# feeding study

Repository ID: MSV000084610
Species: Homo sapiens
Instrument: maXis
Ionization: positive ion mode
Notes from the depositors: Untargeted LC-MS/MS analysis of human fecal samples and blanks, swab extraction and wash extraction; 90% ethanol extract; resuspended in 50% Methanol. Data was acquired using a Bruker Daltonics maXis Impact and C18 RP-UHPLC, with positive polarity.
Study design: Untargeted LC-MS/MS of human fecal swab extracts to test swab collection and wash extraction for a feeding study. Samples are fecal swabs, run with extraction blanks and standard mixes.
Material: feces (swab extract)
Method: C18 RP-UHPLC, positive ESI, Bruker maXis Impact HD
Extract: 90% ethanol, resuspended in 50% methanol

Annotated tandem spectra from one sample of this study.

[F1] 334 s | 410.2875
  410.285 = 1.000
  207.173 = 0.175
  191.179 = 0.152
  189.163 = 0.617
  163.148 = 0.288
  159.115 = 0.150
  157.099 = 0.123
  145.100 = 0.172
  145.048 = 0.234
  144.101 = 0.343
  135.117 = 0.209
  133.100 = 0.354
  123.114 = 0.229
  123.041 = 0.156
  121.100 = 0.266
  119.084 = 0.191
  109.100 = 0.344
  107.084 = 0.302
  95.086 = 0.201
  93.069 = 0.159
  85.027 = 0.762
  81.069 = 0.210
acylcarnitine; CAR 16:3;O; C23H39NO5; [M+H]+.
Assigned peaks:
- 81.069: C6H9+
- 85.027: C4H5O2+
- 93.069: C7H9+
- 95.086: C7H11+
- 107.084: C8H11+
- 109.100: C8H13+
- 119.084: C9H11+
- 121.100: C9H13+
- 133.100: C10H13+
- 135.117: C10H15+
- 144.101: C7H14NO2+
- 145.048: C6H9O4+
- 145.100: C11H13+
- 157.099: C12H13+
- 159.115: C12H15+
- 163.148: C12H19+
- 189.163: C14H21+
- 191.179: C14H23+
- 207.173: C14H23O+
- 410.285: C23H40NO5+ precursor

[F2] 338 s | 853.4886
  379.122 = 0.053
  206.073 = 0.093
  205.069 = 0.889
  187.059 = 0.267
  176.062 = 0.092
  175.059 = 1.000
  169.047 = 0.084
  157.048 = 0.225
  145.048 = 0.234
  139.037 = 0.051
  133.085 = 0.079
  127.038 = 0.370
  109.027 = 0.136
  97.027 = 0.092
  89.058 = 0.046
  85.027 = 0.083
Ion formula C45H73O15+; adduct and structure open. (p = 0.97).
Assigned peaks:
- 85.027: C4H5O2+
- 89.058: C4H9O2+
- 97.027: C5H5O2+
- 109.027: C6H5O2+
- 127.038: C6H7O3+
- 133.085: C6H13O3+
- 139.037: C7H7O3+
- 145.048: C6H9O4+
- 157.048: C7H9O4+
- 169.047: C8H9O4+
- 175.059: C7H11O5+
- 187.059: C8H11O5+
- 205.069: C8H13O6+
- 379.122: C15H23O11+

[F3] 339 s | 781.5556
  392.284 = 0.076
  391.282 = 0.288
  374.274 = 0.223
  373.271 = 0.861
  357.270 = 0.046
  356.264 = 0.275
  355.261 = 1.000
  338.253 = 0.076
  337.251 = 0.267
Ion formula C48H77O8+; adduct and structure open. Class: Steroids and steroid derivatives. (p = 1.00).
Assigned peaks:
- 337.251: C24H33O+
- 355.261: C24H35O2+
- 373.271: C24H37O3+
- 391.282: C24H39O4+

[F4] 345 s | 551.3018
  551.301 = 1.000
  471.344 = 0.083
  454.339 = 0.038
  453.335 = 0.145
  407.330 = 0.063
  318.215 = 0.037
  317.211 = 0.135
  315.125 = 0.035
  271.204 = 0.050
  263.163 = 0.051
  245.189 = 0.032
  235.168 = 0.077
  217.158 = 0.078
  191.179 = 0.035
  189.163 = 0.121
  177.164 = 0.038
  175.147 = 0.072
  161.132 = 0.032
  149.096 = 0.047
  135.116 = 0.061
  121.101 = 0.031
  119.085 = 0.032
Ion C30H47O7S+, likely [M+H]+ of C30H46O7S; structure open. Class: Prenol lipids. (p = 0.99).
Assigned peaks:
- 119.085: C9H11+
- 121.101: C9H13+
- 135.116: C10H15+
- 149.096: C10H13O+
- 161.132: C12H17+
- 175.147: C13H19+
- 177.164: C13H21+
- 189.163: C14H21+
- 191.179: C14H23+
- 217.158: C15H21O+
- 235.168: C15H23O2+
- 245.189: C17H25O+
- 263.163: C16H23O3+
- 271.204: C19H27O+
- 453.335: C30H45O3+ (H2O4S lost)
- 471.344: C30H47O4+ (SO3 lost)
- 551.301: C30H47O7S+ precursor
Structure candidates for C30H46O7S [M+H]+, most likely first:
- 0.20 CC1(C(=O)O)CCC2(C)CCC3(C)C(=CC(=O)C4C5(C)CCC(OS(=O)(=O)O)C(C)(C)C5CCC43C)C2C1 (in silico)
- 0.80 other

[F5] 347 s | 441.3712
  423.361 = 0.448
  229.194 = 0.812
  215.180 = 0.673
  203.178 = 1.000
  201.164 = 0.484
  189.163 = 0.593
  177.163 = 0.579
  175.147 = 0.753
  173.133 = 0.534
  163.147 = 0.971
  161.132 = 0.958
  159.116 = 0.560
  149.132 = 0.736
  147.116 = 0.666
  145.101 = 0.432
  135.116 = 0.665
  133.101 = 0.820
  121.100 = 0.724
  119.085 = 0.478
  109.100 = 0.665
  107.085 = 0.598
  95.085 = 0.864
Level 2: Soyaspongenol C | C30H48O2 | [M+H]+ | CC1(C)C=CC2(C)CCC3(C)C(=CCC4C5(C)CCC(O)C(C)(CO)C5CCC43C)C2C1 Isomers are not excluded. Compound class: Prenol lipids.
Assigned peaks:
- 95.085: C7H11+
- 107.085: C8H11+
- 109.100: C8H13+
- 119.085: C9H11+
- 121.100: C9H13+
- 133.101: C10H13+
- 135.116: C10H15+
- 145.101: C11H13+
- 147.116: C11H15+
- 149.132: C11H17+
- 159.116: C12H15+
- 161.132: C12H17+
- 163.147: C12H19+
- 173.133: C13H17+
- 175.147: C13H19+
- 177.163: C13H21+
- 189.163: C14H21+
- 201.164: C15H21+
- 203.178: C15H23+
- 215.180: C16H23+
- 229.194: C17H25+
- 423.361: C30H47O+ (H2O lost)

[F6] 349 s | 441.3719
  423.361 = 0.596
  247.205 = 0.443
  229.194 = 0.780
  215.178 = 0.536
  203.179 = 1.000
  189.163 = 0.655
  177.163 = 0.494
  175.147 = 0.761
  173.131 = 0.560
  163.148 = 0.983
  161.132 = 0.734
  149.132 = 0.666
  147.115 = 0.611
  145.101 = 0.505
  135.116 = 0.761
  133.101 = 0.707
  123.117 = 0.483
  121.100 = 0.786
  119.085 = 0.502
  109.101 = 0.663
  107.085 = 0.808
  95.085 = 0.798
Ion formula C30H49O2+; adduct and structure open. Class: Prenol lipids. (p = 1.00).
Assigned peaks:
- 95.085: C7H11+
- 107.085: C8H11+
- 109.101: C8H13+
- 119.085: C9H11+
- 121.100: C9H13+
- 123.117: C9H15+
- 133.101: C10H13+
- 135.116: C10H15+
- 145.101: C11H13+
- 147.115: C11H15+
- 149.132: C11H17+
- 161.132: C12H17+
- 163.148: C12H19+
- 173.131: C13H17+
- 175.147: C13H19+
- 177.163: C13H21+
- 189.163: C14H21+
- 203.179: C15H23+
- 215.178: C16H23+
- 229.194: C17H25+
- 247.205: C17H27O+ (C13H22O lost)
- 423.361: C30H47O+ (H2O lost)

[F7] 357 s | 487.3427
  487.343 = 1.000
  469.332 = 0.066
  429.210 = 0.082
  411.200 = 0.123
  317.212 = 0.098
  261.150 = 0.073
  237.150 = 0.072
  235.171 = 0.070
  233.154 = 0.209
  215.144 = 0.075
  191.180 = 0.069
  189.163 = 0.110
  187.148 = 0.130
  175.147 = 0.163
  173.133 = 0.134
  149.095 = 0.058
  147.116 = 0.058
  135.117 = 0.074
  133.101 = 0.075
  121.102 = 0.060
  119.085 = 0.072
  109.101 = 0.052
Ion C30H47O5+, likely [M+H]+ of C30H46O5; structure open. Class: Prenol lipids. (p = 0.96).
Assigned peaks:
- 109.101: C8H13+
- 119.085: C9H11+
- 121.102: C9H13+
- 133.101: C10H13+
- 135.117: C10H15+
- 147.116: C11H15+
- 149.095: C10H13O+
- 173.133: C13H17+
- 175.147: C13H19+
- 187.148: C14H19+
- 189.163: C14H21+
- 191.180: C14H23+
- 215.144: C15H19O+
- 233.154: C15H21O2+
- 235.171: C15H23O2+
- 237.150: C14H21O3+
- 261.150: C16H21O3+
- 317.212: C20H29O3+ (C10H18O2 lost)
- 469.332: C30H45O4+ (H2O lost)
- 487.343: C30H47O5+ precursor

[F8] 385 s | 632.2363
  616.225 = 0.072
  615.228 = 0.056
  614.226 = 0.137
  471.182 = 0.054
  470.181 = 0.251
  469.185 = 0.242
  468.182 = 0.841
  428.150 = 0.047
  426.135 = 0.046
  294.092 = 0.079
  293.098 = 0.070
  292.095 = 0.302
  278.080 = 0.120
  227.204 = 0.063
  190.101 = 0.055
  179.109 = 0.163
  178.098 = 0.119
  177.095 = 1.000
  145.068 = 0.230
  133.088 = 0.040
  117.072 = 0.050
C36H29F3N7O+ fits the precursor and fragments; [M+H]+ of C36H28F3N7O. Structure not assigned.
Assigned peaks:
- 117.072: C6H10FO+
- 177.095: C6H11F2N4+
- 179.109: C6H13F2N4+
- 428.150: C27H18N5O+
- 614.226: C36H27F3N7+ (H2O lost)

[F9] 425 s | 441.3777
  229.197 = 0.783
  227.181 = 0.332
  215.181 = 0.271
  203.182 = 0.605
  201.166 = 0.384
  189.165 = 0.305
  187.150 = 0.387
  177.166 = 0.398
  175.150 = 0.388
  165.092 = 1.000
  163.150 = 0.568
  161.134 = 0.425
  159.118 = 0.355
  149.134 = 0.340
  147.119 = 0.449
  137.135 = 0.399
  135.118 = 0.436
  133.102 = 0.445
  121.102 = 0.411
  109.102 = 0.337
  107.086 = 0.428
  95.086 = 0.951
Ion formula C30H49O2+; adduct and structure open. Class: Prenol lipids. (p = 1.00).
Assigned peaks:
- 95.086: C7H11+
- 107.086: C8H11+
- 109.102: C8H13+
- 121.102: C9H13+
- 133.102: C10H13+
- 135.118: C10H15+
- 149.134: C11H17+
- 159.118: C12H15+
- 163.150: C12H19+
- 165.092: C10H13O2+
- 175.150: C13H19+
- 189.165: C14H21+
- 201.166: C15H21+
- 215.181: C16H23+
- 227.181: C17H23+
- 229.197: C17H25+

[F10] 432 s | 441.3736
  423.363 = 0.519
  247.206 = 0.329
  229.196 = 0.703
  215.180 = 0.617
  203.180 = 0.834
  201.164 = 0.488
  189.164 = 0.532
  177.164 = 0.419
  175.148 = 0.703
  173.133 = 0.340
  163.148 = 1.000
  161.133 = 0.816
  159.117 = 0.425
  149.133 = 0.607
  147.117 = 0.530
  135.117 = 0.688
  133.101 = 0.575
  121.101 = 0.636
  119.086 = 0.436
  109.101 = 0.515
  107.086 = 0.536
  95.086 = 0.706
[M+H]+, C30H48O2, CC12CCC3(C)C=CC(C)(C)CC3C1=CCC1C3(C)CCC(O)C(C)(CO)C3CCC12C, Soyaspongenol C [level 2]. Compound class: Lipids and lipid-like molecules / Prenol lipids.
Assigned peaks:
- 95.086: C7H11+
- 107.086: C8H11+
- 109.101: C8H13+
- 119.086: C9H11+
- 121.101: C9H13+
- 133.101: C10H13+
- 135.117: C10H15+
- 147.117: C11H15+
- 149.133: C11H17+
- 159.117: C12H15+
- 161.133: C12H17+
- 163.148: C12H19+
- 173.133: C13H17+
- 175.148: C13H19+
- 177.164: C13H21+
- 189.164: C14H21+
- 201.164: C15H21+
- 203.180: C15H23+
- 215.180: C16H23+
- 229.196: C17H25+
- 247.206: C17H27O+ (C13H22O lost)
- 423.363: C30H47O+ (H2O lost)

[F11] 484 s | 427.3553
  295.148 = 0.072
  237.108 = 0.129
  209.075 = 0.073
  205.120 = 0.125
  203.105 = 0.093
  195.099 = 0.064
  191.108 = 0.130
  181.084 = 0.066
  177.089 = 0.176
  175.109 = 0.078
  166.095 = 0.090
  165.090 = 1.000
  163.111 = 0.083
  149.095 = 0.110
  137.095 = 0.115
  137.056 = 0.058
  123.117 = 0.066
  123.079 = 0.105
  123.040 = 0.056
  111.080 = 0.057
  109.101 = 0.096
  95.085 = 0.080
Ion formula C29H47O2+; adduct and structure open. Class: Prenol lipids. (p = 0.94).
Assigned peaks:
- 95.085: C7H11+
- 109.101: C8H13+
- 111.080: C7H11O+
- 123.079: C8H11O+
- 123.117: C9H15+
- 137.095: C9H13O+
- 149.095: C10H13O+
- 163.111: C11H15O+
- 165.090: C10H13O2+
- 175.109: C12H15O+
- 177.089: C11H13O2+
- 191.108: C12H15O2+
- 203.105: C13H15O2+
- 205.120: C13H17O2+
Structure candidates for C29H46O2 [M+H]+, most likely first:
- 0.28 CC(C)=CCCC(C)=CCCC(C)CCCC1(C)CCc2c(C)c(O)c(C)c(C)c2O1
- 0.72 other

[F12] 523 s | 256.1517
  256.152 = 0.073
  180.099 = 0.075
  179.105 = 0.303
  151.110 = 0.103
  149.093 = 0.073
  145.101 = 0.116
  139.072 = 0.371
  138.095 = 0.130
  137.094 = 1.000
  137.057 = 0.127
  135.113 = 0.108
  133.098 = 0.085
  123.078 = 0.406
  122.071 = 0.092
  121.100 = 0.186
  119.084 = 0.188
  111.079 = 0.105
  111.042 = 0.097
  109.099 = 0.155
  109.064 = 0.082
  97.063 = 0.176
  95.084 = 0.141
Ion formula C13H22NO4+; adduct and structure open. (p = 0.97).
Assigned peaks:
- 95.084: C7H11+ (C6H11NO4 lost)
- 97.063: C6H9O+ (C7H13NO3 lost)
- 109.064: C7H9O+ (C6H13NO3 lost)
- 109.099: C8H13+ (C5H9NO4 lost)
- 111.042: C6H7O2+ (C7H15NO2 lost)
- 111.079: C7H11O+ (C6H11NO3 lost)
- 119.084: C9H11+ (C4H11NO4 lost)
- 121.100: C9H13+ (C4H9NO4 lost)
- 137.094: C9H13O+ (C4H9NO3 lost)
- 145.101: C11H13+ (C2H9NO4 lost)
- 151.110: C10H15O+ (C3H7NO3 lost)
- 179.105: C11H15O2+ (C2H7NO2 lost)
- 256.152: C13H22NO4+ precursor

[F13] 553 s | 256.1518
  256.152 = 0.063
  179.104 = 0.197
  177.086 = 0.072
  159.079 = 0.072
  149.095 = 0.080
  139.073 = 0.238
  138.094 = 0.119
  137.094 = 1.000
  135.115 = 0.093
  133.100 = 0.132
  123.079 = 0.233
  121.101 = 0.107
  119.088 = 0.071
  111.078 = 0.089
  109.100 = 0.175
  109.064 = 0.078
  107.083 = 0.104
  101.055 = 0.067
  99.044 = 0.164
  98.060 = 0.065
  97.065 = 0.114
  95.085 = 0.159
Ion formula C13H22NO4+; adduct and structure open. (p = 0.97).
Assigned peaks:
- 95.085: C7H11+ (C6H11NO4 lost)
- 97.065: C6H9O+ (C7H13NO3 lost)
- 98.060: C5H8NO+ (C8H14O3 lost)
- 99.044: C5H7O2+ (C8H15NO2 lost)
- 109.064: C7H9O+ (C6H13NO3 lost)
- 109.100: C8H13+ (C5H9NO4 lost)
- 121.101: C9H13+ (C4H9NO4 lost)
- 123.079: C8H11O+ (C5H11NO3 lost)
- 133.100: C10H13+ (C3H9NO4 lost)
- 135.115: C10H15+ (C3H7NO4 lost)
- 137.094: C9H13O+ (C4H9NO3 lost)
- 149.095: C10H13O+ (C3H9NO3 lost)
- 159.079: C11H11O+ (C2H11NO3 lost)
- 179.104: C11H15O2+ (C2H7NO2 lost)
- 256.152: C13H22NO4+ precursor

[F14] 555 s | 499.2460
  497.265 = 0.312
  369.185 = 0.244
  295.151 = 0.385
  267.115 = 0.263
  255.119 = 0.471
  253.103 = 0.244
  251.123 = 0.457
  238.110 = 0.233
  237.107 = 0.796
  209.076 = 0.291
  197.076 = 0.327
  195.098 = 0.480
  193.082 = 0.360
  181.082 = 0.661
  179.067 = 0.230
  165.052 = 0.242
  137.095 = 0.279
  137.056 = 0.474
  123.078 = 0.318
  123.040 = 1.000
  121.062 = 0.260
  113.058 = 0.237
No annotation.

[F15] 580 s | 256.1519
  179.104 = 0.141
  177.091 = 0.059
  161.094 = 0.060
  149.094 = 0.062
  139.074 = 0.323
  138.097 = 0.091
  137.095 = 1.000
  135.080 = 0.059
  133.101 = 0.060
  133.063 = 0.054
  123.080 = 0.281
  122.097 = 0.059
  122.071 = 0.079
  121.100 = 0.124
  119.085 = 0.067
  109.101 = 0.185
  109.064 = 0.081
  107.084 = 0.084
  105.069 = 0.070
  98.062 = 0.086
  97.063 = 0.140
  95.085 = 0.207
Ion formula C13H22NO4+; adduct and structure open. (p = 0.97).
Assigned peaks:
- 95.085: C7H11+ (C6H11NO4 lost)
- 97.063: C6H9O+ (C7H13NO3 lost)
- 105.069: C8H9+ (C5H13NO4 lost)
- 107.084: C8H11+ (C5H11NO4 lost)
- 109.064: C7H9O+ (C6H13NO3 lost)
- 109.101: C8H13+ (C5H9NO4 lost)
- 119.085: C9H11+ (C4H11NO4 lost)
- 121.100: C9H13+ (C4H9NO4 lost)
- 122.097: C8H12N+ (C5H10O4 lost)
- 123.080: C8H11O+ (C5H11NO3 lost)
- 133.063: C9H9O+ (C4H13NO3 lost)
- 133.101: C10H13+ (C3H9NO4 lost)
- 135.080: C9H11O+ (C4H11NO3 lost)
- 137.095: C9H13O+ (C4H9NO3 lost)
- 139.074: C8H11O2+ (C5H11NO2 lost)
- 149.094: C10H13O+ (C3H9NO3 lost)
- 177.091: C11H13O2+ (C2H9NO2 lost)
- 179.104: C11H15O2+ (C2H7NO2 lost)

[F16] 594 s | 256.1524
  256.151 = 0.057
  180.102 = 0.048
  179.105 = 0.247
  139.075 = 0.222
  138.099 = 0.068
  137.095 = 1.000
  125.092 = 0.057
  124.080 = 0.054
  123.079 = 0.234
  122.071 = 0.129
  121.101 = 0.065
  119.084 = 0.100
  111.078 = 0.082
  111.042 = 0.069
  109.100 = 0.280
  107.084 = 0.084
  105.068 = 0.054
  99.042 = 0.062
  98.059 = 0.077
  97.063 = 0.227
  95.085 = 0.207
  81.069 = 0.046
Ion formula C13H22NO4+; adduct and structure open. (p = 0.97).
Assigned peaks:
- 81.069: C6H9+ (C7H13NO4 lost)
- 95.085: C7H11+ (C6H11NO4 lost)
- 97.063: C6H9O+ (C7H13NO3 lost)
- 98.059: C5H8NO+ (C8H14O3 lost)
- 99.042: C5H7O2+ (C8H15NO2 lost)
- 107.084: C8H11+ (C5H11NO4 lost)
- 109.100: C8H13+ (C5H9NO4 lost)
- 111.078: C7H11O+ (C6H11NO3 lost)
- 119.084: C9H11+ (C4H11NO4 lost)
- 121.101: C9H13+ (C4H9NO4 lost)
- 123.079: C8H11O+ (C5H11NO3 lost)
- 137.095: C9H13O+ (C4H9NO3 lost)
- 139.075: C8H11O2+ (C5H11NO2 lost)
- 179.105: C11H15O2+ (C2H7NO2 lost)
- 180.102: C10H14NO2+ (C3H8O2 lost)
- 256.151: C13H22NO4+ precursor

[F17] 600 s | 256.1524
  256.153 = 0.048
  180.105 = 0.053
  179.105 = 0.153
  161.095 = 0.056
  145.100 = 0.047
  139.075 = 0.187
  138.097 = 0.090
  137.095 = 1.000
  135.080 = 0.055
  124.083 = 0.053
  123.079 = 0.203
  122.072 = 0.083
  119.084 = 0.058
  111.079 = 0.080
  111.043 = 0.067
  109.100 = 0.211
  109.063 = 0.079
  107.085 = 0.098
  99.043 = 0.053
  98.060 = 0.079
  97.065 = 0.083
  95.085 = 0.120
Ion formula C13H22NO4+; adduct and structure open. (p = 0.97).
Assigned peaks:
- 95.085: C7H11+ (C6H11NO4 lost)
- 97.065: C6H9O+ (C7H13NO3 lost)
- 98.060: C5H8NO+ (C8H14O3 lost)
- 99.043: C5H7O2+ (C8H15NO2 lost)
- 107.085: C8H11+ (C5H11NO4 lost)
- 109.063: C7H9O+ (C6H13NO3 lost)
- 109.100: C8H13+ (C5H9NO4 lost)
- 111.043: C6H7O2+ (C7H15NO2 lost)
- 111.079: C7H11O+ (C6H11NO3 lost)
- 119.084: C9H11+ (C4H11NO4 lost)
- 123.079: C8H11O+ (C5H11NO3 lost)
- 135.080: C9H11O+ (C4H11NO3 lost)
- 137.095: C9H13O+ (C4H9NO3 lost)
- 139.075: C8H11O2+ (C5H11NO2 lost)
- 145.100: C11H13+ (C2H9NO4 lost)
- 161.095: C11H13O+ (C2H9NO3 lost)
- 179.105: C11H15O2+ (C2H7NO2 lost)
- 256.153: C13H22NO4+ precursor

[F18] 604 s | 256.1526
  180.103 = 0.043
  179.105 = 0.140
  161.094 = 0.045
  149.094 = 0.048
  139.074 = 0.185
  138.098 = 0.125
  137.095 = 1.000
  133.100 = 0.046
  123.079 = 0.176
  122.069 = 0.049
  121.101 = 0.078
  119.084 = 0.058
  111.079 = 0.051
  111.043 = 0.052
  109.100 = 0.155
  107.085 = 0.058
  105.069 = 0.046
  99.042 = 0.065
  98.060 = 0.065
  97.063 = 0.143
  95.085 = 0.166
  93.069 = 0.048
Ion formula C13H22NO4+; adduct and structure open. (p = 0.97).
Assigned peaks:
- 93.069: C7H9+ (C6H13NO4 lost)
- 95.085: C7H11+ (C6H11NO4 lost)
- 97.063: C6H9O+ (C7H13NO3 lost)
- 98.060: C5H8NO+ (C8H14O3 lost)
- 105.069: C8H9+ (C5H13NO4 lost)
- 107.085: C8H11+ (C5H11NO4 lost)
- 109.100: C8H13+ (C5H9NO4 lost)
- 111.043: C6H7O2+ (C7H15NO2 lost)
- 111.079: C7H11O+ (C6H11NO3 lost)
- 119.084: C9H11+ (C4H11NO4 lost)
- 121.101: C9H13+ (C4H9NO4 lost)
- 123.079: C8H11O+ (C5H11NO3 lost)
- 133.100: C10H13+ (C3H9NO4 lost)
- 137.095: C9H13O+ (C4H9NO3 lost)
- 139.074: C8H11O2+ (C5H11NO2 lost)
- 149.094: C10H13O+ (C3H9NO3 lost)
- 161.094: C11H13O+ (C2H9NO3 lost)
- 179.105: C11H15O2+ (C2H7NO2 lost)
- 180.103: C10H14NO2+ (C3H8O2 lost)

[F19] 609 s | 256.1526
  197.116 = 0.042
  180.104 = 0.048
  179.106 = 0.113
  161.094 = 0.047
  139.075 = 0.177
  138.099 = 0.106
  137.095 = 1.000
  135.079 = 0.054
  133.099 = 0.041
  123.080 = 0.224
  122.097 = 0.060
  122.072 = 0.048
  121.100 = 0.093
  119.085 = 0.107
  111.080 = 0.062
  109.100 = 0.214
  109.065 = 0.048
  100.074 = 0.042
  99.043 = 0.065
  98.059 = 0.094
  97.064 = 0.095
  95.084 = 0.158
Ion formula C13H22NO4+; adduct and structure open. (p = 0.97).
Assigned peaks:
- 95.084: C7H11+ (C6H11NO4 lost)
- 97.064: C6H9O+ (C7H13NO3 lost)
- 98.059: C5H8NO+ (C8H14O3 lost)
- 99.043: C5H7O2+ (C8H15NO2 lost)
- 100.074: C5H10NO+ (C8H12O3 lost)
- 109.065: C7H9O+ (C6H13NO3 lost)
- 109.100: C8H13+ (C5H9NO4 lost)
- 111.080: C7H11O+ (C6H11NO3 lost)
- 119.085: C9H11+ (C4H11NO4 lost)
- 121.100: C9H13+ (C4H9NO4 lost)
- 122.097: C8H12N+ (C5H10O4 lost)
- 123.080: C8H11O+ (C5H11NO3 lost)
- 135.079: C9H11O+ (C4H11NO3 lost)
- 137.095: C9H13O+ (C4H9NO3 lost)
- 139.075: C8H11O2+ (C5H11NO2 lost)
- 161.094: C11H13O+ (C2H9NO3 lost)
- 179.106: C11H15O2+ (C2H7NO2 lost)
- 197.116: C11H17O3+ (C2H5NO lost)

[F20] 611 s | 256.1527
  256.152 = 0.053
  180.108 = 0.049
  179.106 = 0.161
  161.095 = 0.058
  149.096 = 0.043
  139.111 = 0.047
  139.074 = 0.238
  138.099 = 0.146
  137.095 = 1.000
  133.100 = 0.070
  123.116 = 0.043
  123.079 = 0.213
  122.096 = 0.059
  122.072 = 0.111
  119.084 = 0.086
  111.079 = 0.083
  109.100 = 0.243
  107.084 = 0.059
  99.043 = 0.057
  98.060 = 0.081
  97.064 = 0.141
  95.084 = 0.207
Ion formula C13H22NO4+; adduct and structure open. (p = 0.97).
Assigned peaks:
- 95.084: C7H11+ (C6H11NO4 lost)
- 97.064: C6H9O+ (C7H13NO3 lost)
- 98.060: C5H8NO+ (C8H14O3 lost)
- 99.043: C5H7O2+ (C8H15NO2 lost)
- 107.084: C8H11+ (C5H11NO4 lost)
- 109.100: C8H13+ (C5H9NO4 lost)
- 111.079: C7H11O+ (C6H11NO3 lost)
- 119.084: C9H11+ (C4H11NO4 lost)
- 122.096: C8H12N+ (C5H10O4 lost)
- 123.079: C8H11O+ (C5H11NO3 lost)
- 123.116: C9H15+ (C4H7NO4 lost)
- 133.100: C10H13+ (C3H9NO4 lost)
- 137.095: C9H13O+ (C4H9NO3 lost)
- 139.074: C8H11O2+ (C5H11NO2 lost)
- 139.111: C9H15O+ (C4H7NO3 lost)
- 149.096: C10H13O+ (C3H9NO3 lost)
- 161.095: C11H13O+ (C2H9NO3 lost)
- 179.106: C11H15O2+ (C2H7NO2 lost)
- 256.152: C13H22NO4+ precursor

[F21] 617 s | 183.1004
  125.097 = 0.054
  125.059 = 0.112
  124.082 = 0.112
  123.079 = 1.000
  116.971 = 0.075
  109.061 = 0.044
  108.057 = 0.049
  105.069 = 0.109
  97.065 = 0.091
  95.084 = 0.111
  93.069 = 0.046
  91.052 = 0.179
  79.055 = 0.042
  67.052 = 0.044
Ion formula C10H15O3+; adduct and structure open. (p = 0.99).
Assigned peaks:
- 67.052: C5H7+ (C5H8O3 lost)
- 79.055: C6H7+ (C4H8O3 lost)
- 91.052: C7H7+ (C3H8O3 lost)
- 93.069: C7H9+ (C3H6O3 lost)
- 95.084: C7H11+ (C3H4O3 lost)
- 97.065: C6H9O+ (C4H6O2 lost)
- 105.069: C8H9+ (C2H6O3 lost)
- 123.079: C8H11O+ (C2H4O2 lost)
- 125.059: C7H9O2+ (C3H6O lost)
- 125.097: C8H13O+ (C2H2O2 lost)

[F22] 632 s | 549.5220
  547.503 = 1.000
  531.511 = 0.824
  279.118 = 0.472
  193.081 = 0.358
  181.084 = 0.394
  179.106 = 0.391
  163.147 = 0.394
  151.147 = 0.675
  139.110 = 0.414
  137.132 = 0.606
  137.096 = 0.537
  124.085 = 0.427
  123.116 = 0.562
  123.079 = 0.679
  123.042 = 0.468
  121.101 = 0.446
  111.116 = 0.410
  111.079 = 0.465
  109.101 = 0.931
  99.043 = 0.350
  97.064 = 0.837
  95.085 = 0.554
Precursor ion composition C36H69O3+; no structure assigned.
Assigned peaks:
- 95.085: C7H11+
- 97.064: C6H9O+
- 99.043: C5H7O2+
- 109.101: C8H13+
- 111.079: C7H11O+
- 111.116: C8H15+
- 121.101: C9H13+
- 123.042: C7H7O2+
- 123.079: C8H11O+
- 123.116: C9H15+
- 137.096: C9H13O+
- 137.132: C10H17+
- 139.110: C9H15O+
- 151.147: C11H19+
- 163.147: C12H19+
- 179.106: C11H15O2+
- 531.511: C36H67O2+ (H2O lost)

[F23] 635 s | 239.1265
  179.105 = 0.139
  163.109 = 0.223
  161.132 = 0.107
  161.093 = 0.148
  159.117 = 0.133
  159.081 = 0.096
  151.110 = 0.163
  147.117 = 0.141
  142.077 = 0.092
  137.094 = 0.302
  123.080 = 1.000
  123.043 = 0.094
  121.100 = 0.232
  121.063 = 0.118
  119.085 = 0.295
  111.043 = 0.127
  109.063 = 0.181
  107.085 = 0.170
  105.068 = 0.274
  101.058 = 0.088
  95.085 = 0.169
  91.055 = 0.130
Ion formula C13H19O4+; adduct and structure open. (p = 0.96).
Assigned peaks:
- 91.055: C7H7+ (C6H12O4 lost)
- 95.085: C7H11+ (C6H8O4 lost)
- 101.058: C5H9O2+ (C8H10O2 lost)
- 105.068: C8H9+ (C5H10O4 lost)
- 107.085: C8H11+ (C5H8O4 lost)
- 109.063: C7H9O+ (C6H10O3 lost)
- 111.043: C6H7O2+ (C7H12O2 lost)
- 119.085: C9H11+ (C4H8O4 lost)
- 121.063: C8H9O+ (C5H10O3 lost)
- 121.100: C9H13+ (C4H6O4 lost)
- 123.043: C7H7O2+ (C6H12O2 lost)
- 123.080: C8H11O+ (C5H8O3 lost)
- 147.117: C11H15+ (C2H4O4 lost)
- 151.110: C10H15O+ (C3H4O3 lost)
- 159.081: C11H11O+ (C2H8O3 lost)
- 159.117: C12H15+ (CH4O4 lost)
- 161.132: C12H17+ (CH2O4 lost)
- 179.105: C11H15O2+ (C2H4O2 lost)
Structure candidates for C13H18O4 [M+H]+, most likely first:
- 0.12 CC12C=CC3(OO1)C(C)(C)CCC(=O)C3(C)O2
- 0.88 other

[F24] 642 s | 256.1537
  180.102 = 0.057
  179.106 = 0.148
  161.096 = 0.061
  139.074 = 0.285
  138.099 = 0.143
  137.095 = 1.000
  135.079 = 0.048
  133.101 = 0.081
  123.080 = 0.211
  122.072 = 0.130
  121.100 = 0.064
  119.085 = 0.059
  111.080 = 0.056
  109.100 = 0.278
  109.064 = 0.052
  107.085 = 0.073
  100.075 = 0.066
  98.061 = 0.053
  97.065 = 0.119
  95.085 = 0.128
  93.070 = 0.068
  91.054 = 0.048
Ion formula C13H22NO4+; adduct and structure open. (p = 0.97).
Assigned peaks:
- 91.054: C7H7+ (C6H15NO4 lost)
- 93.070: C7H9+ (C6H13NO4 lost)
- 95.085: C7H11+ (C6H11NO4 lost)
- 97.065: C6H9O+ (C7H13NO3 lost)
- 98.061: C5H8NO+ (C8H14O3 lost)
- 100.075: C5H10NO+ (C8H12O3 lost)
- 107.085: C8H11+ (C5H11NO4 lost)
- 109.064: C7H9O+ (C6H13NO3 lost)
- 109.100: C8H13+ (C5H9NO4 lost)
- 111.080: C7H11O+ (C6H11NO3 lost)
- 119.085: C9H11+ (C4H11NO4 lost)
- 121.100: C9H13+ (C4H9NO4 lost)
- 123.080: C8H11O+ (C5H11NO3 lost)
- 133.101: C10H13+ (C3H9NO4 lost)
- 135.079: C9H11O+ (C4H11NO3 lost)
- 137.095: C9H13O+ (C4H9NO3 lost)
- 139.074: C8H11O2+ (C5H11NO2 lost)
- 161.096: C11H13O+ (C2H9NO3 lost)
- 179.106: C11H15O2+ (C2H7NO2 lost)
- 180.102: C10H14NO2+ (C3H8O2 lost)

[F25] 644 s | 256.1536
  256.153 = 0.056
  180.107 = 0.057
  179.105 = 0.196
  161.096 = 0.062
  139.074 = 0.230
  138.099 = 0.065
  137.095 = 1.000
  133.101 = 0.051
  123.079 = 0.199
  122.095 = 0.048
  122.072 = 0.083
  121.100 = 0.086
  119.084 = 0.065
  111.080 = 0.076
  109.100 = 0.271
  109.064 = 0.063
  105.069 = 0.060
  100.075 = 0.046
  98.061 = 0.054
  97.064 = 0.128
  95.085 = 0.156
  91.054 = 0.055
Ion formula C13H22NO4+; adduct and structure open. (p = 0.97).
Assigned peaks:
- 91.054: C7H7+ (C6H15NO4 lost)
- 95.085: C7H11+ (C6H11NO4 lost)
- 97.064: C6H9O+ (C7H13NO3 lost)
- 98.061: C5H8NO+ (C8H14O3 lost)
- 100.075: C5H10NO+ (C8H12O3 lost)
- 105.069: C8H9+ (C5H13NO4 lost)
- 109.064: C7H9O+ (C6H13NO3 lost)
- 109.100: C8H13+ (C5H9NO4 lost)
- 111.080: C7H11O+ (C6H11NO3 lost)
- 119.084: C9H11+ (C4H11NO4 lost)
- 121.100: C9H13+ (C4H9NO4 lost)
- 122.095: C8H12N+ (C5H10O4 lost)
- 123.079: C8H11O+ (C5H11NO3 lost)
- 133.101: C10H13+ (C3H9NO4 lost)
- 137.095: C9H13O+ (C4H9NO3 lost)
- 139.074: C8H11O2+ (C5H11NO2 lost)
- 161.096: C11H13O+ (C2H9NO3 lost)
- 179.105: C11H15O2+ (C2H7NO2 lost)
- 256.153: C13H22NO4+ precursor
